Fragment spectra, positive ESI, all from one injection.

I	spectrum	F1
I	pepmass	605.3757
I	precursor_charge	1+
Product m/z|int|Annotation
72.0811|268|C4H10N+
144.1021|999|C7H14NO2+
172.0971|495|C8H14NO3+
172.1334|568|C9H18NO2+
200.1282|65|C10H18NO3+
272.1492|181|C13H22NO5+
343.2233|575|C17H31N2O5+
344.2266|63|
371.2182|191|C18H31N2O6+
514.3128|71|C25H44N3O8+
Result: Ion C28H53N4O10+, likely [M+NH4]+ of C28H49N3O10; structure open. Likely class: Peptidomimetics. (p = 0.95). tR 429 s.
Structure candidates for C28H49N3O10 [M+NH4]+, most likely first: CCOC(=O)C(NC(=O)C(C)OC(=O)C(NC(=O)C(OC(=O)C(NC(=O)C(C)O)C(C)C)C(C)C)C(C)C)C(C)C (in silico), p=0.18; CC(O)C(=O)NC(C(=O)OC(C(=O)NC(C(=O)OC(C(=O)NC(C(=O)O)C(C)C)C(C)C)C(C)C)C(C)C)C(C)C (in silico), p=0.03; not listed, p=0.79

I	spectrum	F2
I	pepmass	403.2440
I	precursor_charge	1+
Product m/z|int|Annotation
72.0811|850|C4H10N+
144.1021|66|C7H14NO2+
172.1334|999|C9H18NO2+
173.1370|52|
200.1283|205|C10H18NO3+
343.2232|64|C17H31N2O5+
Result: Ion C19H35N2O7+, likely [M+H]+ of C19H34N2O7; structure open. (p = 0.95). tR 430 s.

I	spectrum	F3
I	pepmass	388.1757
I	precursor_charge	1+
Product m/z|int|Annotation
103.0543|66|C8H7+
123.0442|871|C7H7O2+
131.0493|446|C9H7O+
145.0650|59|C10H9O+
149.0600|999|C9H9O2+
155.0855|66|C12H11+
157.0652|57|C11H9O+
161.0599|94|C10H9O2+
163.0756|218|C10H11O2+
165.0555|68|C9H9O3+
175.0755|241|C11H11O2+
183.0807|126|C13H11O+
189.0910|100|C12H13O2+
201.0912|222|C13H13O2+
265.1223|74|C18H17O2+
293.1171|62|C19H17O3+
311.1278|64|C19H19O4+
327.0739|105|
Result: Ion C21H26NO6+, likely [M+NH4]+ of C21H22O6; structure open. (p = 0.96). tR 431 s.

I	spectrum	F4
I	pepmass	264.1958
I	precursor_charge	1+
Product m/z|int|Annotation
67.0546|163|C5H7+
69.0702|338|C5H9+
82.0653|89|C5H8N+
93.0700|284|C7H9+
95.0856|52|C7H11+
97.0647|67|C6H9O+
108.0808|98|C7H10N+
109.1013|969|C8H13+
110.0966|312|C7H12N+
111.0806|999|C7H11O+
111.1169|115|C8H15+
128.1071|361|C7H14NO+
137.0963|119|C9H13O+
154.0864|347|C8H12NO2+
154.1223|84|C9H16NO+
166.1228|140|C10H16NO+
208.1707|60|C13H22NO+
264.1957|704|precursor
Result: Ion formula C16H26NO2+; adduct and structure open. (p = 0.99). tR 432 s.

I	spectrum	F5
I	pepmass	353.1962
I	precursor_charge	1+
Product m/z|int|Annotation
85.1013|301|C6H13+
113.0961|234|C7H13O+
147.0441|160|C9H7O2+
155.1432|528|C10H19O+
161.0599|533|C10H9O2+
165.0547|197|C9H9O3+
177.0912|235|C11H13O2+
195.1018|212|C11H15O3+
205.0861|132|C12H13O3+
223.0968|999|C12H15O4+
271.1690|224|C18H23O2+
279.1952|165|C17H27O3+
289.1798|591|C18H25O3+
307.1897|197|C18H27O4+
317.1740|238|C19H25O4+
325.2010|380|C18H29O5+
335.1858|316|C19H27O5+
353.1961|454|precursor
Result: Ion formula C19H29O6+; adduct and structure open. (p = 0.98). tR 433 s.

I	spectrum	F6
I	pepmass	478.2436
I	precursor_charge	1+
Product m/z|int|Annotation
95.0858|88|C7H11+
121.1014|470|C9H13+
123.1170|101|C9H15+
137.0964|132|C9H13O+
139.1123|162|C9H15O+
149.0963|411|C10H13O+
267.1746|80|C19H23O+
295.1706|94|C20H23O2+
313.1792|84|C20H25O3+
341.1753|91|C21H25O4+
415.2126|86|C24H31O6+
443.2079|135|C25H31O7+
461.2175|999|C25H33O8+
462.2250|152|C25H34O8+•
Result: Ion C25H36NO8+, likely [M+NH4]+ of C25H32O8; structure open. (p = 0.99). tR 434 s.

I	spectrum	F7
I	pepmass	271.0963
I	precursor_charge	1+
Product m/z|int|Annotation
84.9600|77|
192.9111|90|
195.1384|113|
199.0392|999|C12H7O3+
200.0434|74|
210.9219|53|
220.9068|67|
248.9015|66|
253.0862|233|C16H13O3+
255.1599|56|
271.0956|80|precursor
Result: Ion C16H15O4+, likely [M+H]+ of C16H14O4; structure open. (p = 0.93). tR 434 s.

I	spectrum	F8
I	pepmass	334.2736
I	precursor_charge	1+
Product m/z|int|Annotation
59.0609|80|
60.0561|21|
60.0813|15|C3H10N+
86.0967|16|C5H12N+
91.0542|41|C7H7+
107.0493|17|C7H7O+
170.1907|33|C11H24N+
190.1229|53|C12H16NO+
249.0663|20|
298.2531|56|C21H32N+
316.2635|350|C21H34NO+
334.2741|999|precursor
Result: Ion formula C21H36NO2+; adduct and structure open. (p = 0.95). tR 437 s.

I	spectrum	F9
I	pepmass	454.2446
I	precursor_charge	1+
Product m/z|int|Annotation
95.0858|42|C7H11+
223.1487|118|C17H19+
241.1589|61|C17H21O+
253.1567|50|
281.1534|199|
297.1481|545|
298.1519|41|
299.1641|46|
309.1465|40|
315.1579|53|
327.1581|44|
329.1751|62|C20H25O4+
341.1750|122|C21H25O4+
347.1871|60|
359.1855|380|C21H27O5+
360.1909|102|
377.1966|999|C21H29O6+
378.2003|157|
Result: Ion C23H36NO8+, likely [M+NH4]+ of C23H32O8; structure open. (p = 0.91). tR 440 s.

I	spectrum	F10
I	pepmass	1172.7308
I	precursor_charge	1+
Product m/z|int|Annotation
58.0657|164|C3H8N+
86.0603|210|C4H8NO+
86.0966|136|C5H12N+
114.0552|999|C5H8NO2+
157.0976|193|C7H13N2O2+
175.1077|123|C7H15N2O3+
178.0863|449|C10H12NO2+
196.0973|91|C10H14NO3+
199.1445|116|C10H19N2O2+
255.1342|98|C12H19N2O4+
324.1919|111|C16H26N3O4+
352.2240|118|
437.2758|464|
465.2708|478|
578.3558|655|
579.3596|115|
Result: Ion formula probably C58H98N11O14+. (p = 0.89). tR 441 s.

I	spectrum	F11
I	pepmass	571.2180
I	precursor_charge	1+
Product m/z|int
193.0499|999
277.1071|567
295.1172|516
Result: Unassigned. tR 444 s.

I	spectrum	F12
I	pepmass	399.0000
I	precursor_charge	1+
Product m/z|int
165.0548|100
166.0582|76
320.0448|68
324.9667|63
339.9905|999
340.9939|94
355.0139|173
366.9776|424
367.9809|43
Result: Unknown. tR 445 s.

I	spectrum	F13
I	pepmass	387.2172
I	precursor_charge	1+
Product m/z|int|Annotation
69.0702|120|C5H9+
81.0702|41|C6H9+
95.0857|65|C7H11+
107.0856|85|C8H11+
121.1013|69|C9H13+
125.0964|372|C8H13O+
133.1016|41|C10H13+
135.1167|41|C10H15+
165.0549|999|C9H9O3+
165.1270|70|C11H17O+
175.1492|132|C13H19+
193.1589|101|C13H21O+
203.0704|254|C12H11O3+
229.0864|323|C14H13O3+
257.1182|79|C16H17O3+
351.1964|71|C23H27O3+
Result: Ion formula C23H31O5+; adduct and structure open. (p = 0.96). tR 447 s.

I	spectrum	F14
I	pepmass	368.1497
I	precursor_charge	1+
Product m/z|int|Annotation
95.0493|27|C6H7O+
121.0650|78|C8H9O+
209.0208|104|
324.1232|27|C19H18NO4+
338.1028|461|C19H16NO5+
339.1046|29|
353.1263|659|C20H19NO5+•
368.1498|999|precursor
Result: Ion formula C21H22NO5+; adduct and structure open. (p = 0.99). tR 449 s.

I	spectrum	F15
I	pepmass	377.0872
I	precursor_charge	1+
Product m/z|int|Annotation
245.0809|102|C14H13O4+
258.0528|67|
269.0442|109|C15H9O5+
273.0757|688|C15H13O5+
274.0799|65|
301.0703|999|C16H13O6+
302.0737|94|
303.0493|41|C15H11O7+
327.0500|894|C17H11O7+
328.0533|91|
333.0968|47|C17H17O7+
345.0611|234|C17H13O8+
Result: Ion formula C18H17O9+; adduct and structure open. (p = 0.99). tR 450 s.

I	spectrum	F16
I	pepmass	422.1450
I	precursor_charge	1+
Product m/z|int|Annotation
153.0547|64|C8H9O3+
205.0480|77|
241.0849|46|
245.0805|70|C14H13O4+
269.0454|55|
273.0758|720|C15H13O5+
274.0795|61|
301.0703|999|C16H13O6+
302.0745|97|
303.0500|48|C15H11O7+
327.0501|856|C17H11O7+
328.0538|92|
333.0969|137|C17H17O7+
345.0612|739|C17H13O8+
346.0643|60|
377.0873|308|C18H17O9+
Result: Ion formula C20H24NO9+; adduct and structure open. (p = 0.99). tR 450 s.

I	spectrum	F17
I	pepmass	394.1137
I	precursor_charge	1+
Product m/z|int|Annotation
57.0559|46|
147.0441|132|C9H7O2+
147.1215|59|
178.9225|60|
204.1021|66|C12H14NO2+
223.7597|54|
273.0759|628|C15H13O5+
301.0700|999|C16H13O6+
302.0740|69|
318.8172|62|
327.0496|606|C17H11O7+
345.0621|452|C17H13O8+
377.0898|67|
Result: Ion C18H20NO9+, likely [M+NH4]+ of C18H16O9; structure open. (p = 0.96). tR 450 s.

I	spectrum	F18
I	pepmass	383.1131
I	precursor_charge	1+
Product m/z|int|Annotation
107.0856|168|C8H11+
117.0700|111|C9H9+
121.0650|64|C8H9O+
135.0806|850|C9H11O+
136.0890|206|C9H12O+•
145.0650|256|C10H9O+
146.0726|78|
163.0756|999|C10H11O2+
164.0798|75|
181.0863|175|C10H13O3+ (*CC1OC1(C)CC1C=C(C)C(=O)O1)
185.0233|62|
203.0341|944|C11H7O4+ (*Oc1c2occc2cc2ccc(=O)oc12)
204.0378|62|
215.0338|114|C12H7O4+ (*COc1c2occc2cc2ccc(=O)oc12)
337.1051|57|
347.0928|80|C21H15O5+
383.1136|71|precursor
Result: 9-[[3-methyl-3-[(4-methyl-5-oxo-2H-furan-2-yl)methyl]oxiran-2-yl]methoxy]furo[3,2-g]chromen-7-one, C21H18O7, [M+H]+, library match (level 2). SMILES CC1=CC(CC2(C)OC2COc2c3occc3cc3ccc(=O)oc23)OC1=O. Compound class: Phenylpropanoids and polyketides > Coumarins and derivatives. tR 450 s.

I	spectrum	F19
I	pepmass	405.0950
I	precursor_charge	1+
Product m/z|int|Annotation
73.9202|13|
133.0262|13|C6H6NaO2+
224.0081|268|
225.0131|18|
335.0508|16|
405.0950|999|precursor
Result: CC1=CC(CC2(C)OC2COc2c3occc3cc3ccc(=O)oc23)OC1=O or a close isomer (C21H18O7, [M+Na]+). Likely class: Coumarins and derivatives. (p = 1.00). tR 450 s.

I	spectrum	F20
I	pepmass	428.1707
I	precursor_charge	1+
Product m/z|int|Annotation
107.0864|62|C8H11+
109.0652|52|C7H9O+
135.0805|609|C9H11O+
136.0889|111|C9H12O+•
145.0655|170|C10H9O+
163.0755|999|C10H11O2+
181.0862|290|C10H13O3+
203.0340|793|C11H7O4+
204.0389|51|
215.0347|125|C12H7O4+
337.1078|132|C20H17O5+
347.0928|59|C21H15O5+
365.1049|138|
383.1122|181|C21H19O7+
Result: Ion C23H26NO7+, likely [M+NH4]+ of C23H22O7; structure open. (p = 0.99). tR 451 s.

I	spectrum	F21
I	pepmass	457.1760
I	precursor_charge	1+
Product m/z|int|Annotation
69.0338|48|C4H5O+
91.0542|46|C7H7+
125.0234|926|C6H5O3+
160.0759|180|C10H10NO+
202.0863|55|C12H12NO2+
214.0865|128|C13H12NO2+
229.0976|780|C13H13N2O2+
230.1007|46|
244.0968|159|C14H14NO3+
366.1211|94|C20H18N2O5+•
425.1499|40|C26H21N2O4+
457.1761|999|precursor
Result: Ion C27H25N2O5+, likely [M+H]+ of C27H24N2O5; structure open. Likely class: Kavalactones. (p = 0.94). tR 452 s.
Structure candidates for C27H24N2O5 [M+H]+, most likely first: Aspernigrin B, COc1cc(C(Cc2ccccc2)n2cc(C(N)=O)c(=O)cc2Cc2ccccc2)oc(=O)c1, p=0.70; not listed, p=0.30

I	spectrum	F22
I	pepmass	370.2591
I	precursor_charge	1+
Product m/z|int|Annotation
95.0855|163|C7H11+
107.0857|224|C8H11+
109.1015|109|C8H13+
121.1013|317|C9H13+
135.1168|90|C10H15+
173.1329|101|C13H17+
175.1485|232|C13H19+
177.1639|128|C13H21+
243.2110|99|C18H27+
271.2051|129|C19H27O+
273.1842|89|C18H25O2+
289.2160|382|C19H29O2+
299.2010|144|C20H27O2+
317.2116|355|C20H29O3+
335.2217|981|C20H31O4+
336.2253|141|
353.2328|999|C20H33O5+
354.2360|145|
Result: Ion C20H36NO5+, likely [M+NH4]+ of C20H32O5; structure open. (p = 0.98). tR 454 s.

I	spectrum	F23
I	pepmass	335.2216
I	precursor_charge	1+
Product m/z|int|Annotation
95.0493|245|C6H7O+
95.0856|561|C7H11+
107.0856|852|C8H11+
109.1013|383|C8H13+
119.0858|341|C9H11+
121.1013|999|C9H13+
123.1169|298|C9H15+
133.1014|386|C10H13+
135.1169|312|C10H15+
147.1172|227|C11H15+
173.1327|401|C13H17+
175.1484|567|C13H19+
177.1639|284|C13H21+
189.1640|218|C14H21+
271.2059|235|C19H27O+
289.2159|400|C19H29O2+
317.2104|329|C20H29O3+
335.2211|597|precursor
Result: Ion formula C20H31O4+; adduct and structure open. (p = 1.00). tR 454 s.

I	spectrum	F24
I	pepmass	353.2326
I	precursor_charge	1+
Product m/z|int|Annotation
80.9483|120|
95.0857|417|C7H11+
107.0856|396|C8H11+
109.1019|298|C8H13+
119.0859|123|C9H11+
121.1012|638|C9H13+
133.1019|245|C10H13+
135.1177|239|C10H15+
173.1335|253|C13H17+
175.1483|591|C13H19+
177.1644|121|C13H21+
243.2109|178|C18H27+
273.1851|123|C18H25O2+
289.2161|473|C19H29O2+
299.2022|127|
317.2105|389|C20H29O3+
335.2223|999|C20H31O4+
353.2323|388|precursor
Result: Ion formula C20H33O5+; adduct and structure open. (p = 1.00). tR 454 s.

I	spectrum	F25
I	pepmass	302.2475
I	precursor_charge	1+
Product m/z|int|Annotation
91.0543|141|C7H7+
94.0648|6|C6H8N+
105.0699|26|C8H9+
137.0600|13|
170.1904|8|C11H24N+
206.1905|6|C14H24N+
237.9097|19|
284.2369|125|C20H30N+
285.2416|13|
302.2476|999|precursor
Result: Ion formula C20H32NO+; adduct and structure open. (p = 0.97). tR 455 s.

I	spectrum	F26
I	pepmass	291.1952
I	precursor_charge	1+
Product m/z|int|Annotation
57.0342|213|C3H5O+
67.0547|226|C5H7+
79.0545|283|C6H7+
81.0702|310|C6H9+
91.0543|227|C7H7+
93.0700|318|C7H9+
105.0700|297|C8H9+
107.0857|211|C8H11+
109.0651|459|C7H9O+
119.0857|476|C9H11+
131.0856|320|C10H11+
135.0807|574|C9H11O+
145.1016|434|C11H13+
147.0808|404|C10H11O+
161.0964|275|C11H13O+
242.2477|281|
273.1847|735|C18H25O2+
291.1954|999|precursor
Result: Ion formula C18H27O3+; adduct and structure open. (p = 1.00). tR 458 s.

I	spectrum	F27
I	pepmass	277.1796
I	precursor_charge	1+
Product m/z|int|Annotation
83.0858|53|C6H11+
99.9871|47|
117.0700|49|C9H9+
137.0600|209|C8H9O2+
145.0651|356|C10H9O+
162.0677|87|
177.0913|999|C11H13O2+
178.0963|123|
183.9122|45|
213.9225|280|
Result: Ion formula C17H25O3+; adduct and structure open. Likely class: Phenols. (p = 1.00). tR 460 s.

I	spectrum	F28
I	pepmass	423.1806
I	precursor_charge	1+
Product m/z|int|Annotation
50.9594|16|
58.0656|21|
68.9735|17|
123.1179|22|C9H15+
153.0552|27|C8H9O3+
232.8435|20|
233.1542|102|C15H21O2+
295.0592|97|
312.0330|20|
327.0502|23|
351.1241|86|C21H19O5+
363.1590|31|C23H23O4+
367.1176|107|C21H19O6+
423.1808|999|precursor
Result: Ion formula C25H27O6+; adduct and structure open. (p = 0.98). tR 460 s.

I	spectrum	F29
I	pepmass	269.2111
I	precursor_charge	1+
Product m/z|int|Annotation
57.0705|603|C4H9+
67.0548|386|C5H7+
81.0703|547|C6H9+
83.0859|213|C6H11+
85.0651|430|C5H9O+
93.0703|452|C7H9+
95.0856|728|C7H11+
97.1016|351|C7H13+
109.1015|415|C8H13+
111.0445|319|C6H7O2+
125.0600|205|C7H9O2+
125.0962|203|C8H13O+
133.1014|364|C10H13+
135.1172|203|C10H15+
151.0759|349|
181.1220|192|C11H17O2+
251.1642|902|
251.2005|999|C16H27O2+
Result: Ion formula C16H29O3+; adduct and structure open. (p = 0.99). tR 460 s.

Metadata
Instrument: Q-Exactive plus
Study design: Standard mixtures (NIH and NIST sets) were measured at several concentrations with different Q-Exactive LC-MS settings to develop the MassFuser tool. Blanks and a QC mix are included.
Material: NIH standard mixture
Dose: concentration level 1
Run type: standard
Method: MS1 resolution 35K, TOP4
Project: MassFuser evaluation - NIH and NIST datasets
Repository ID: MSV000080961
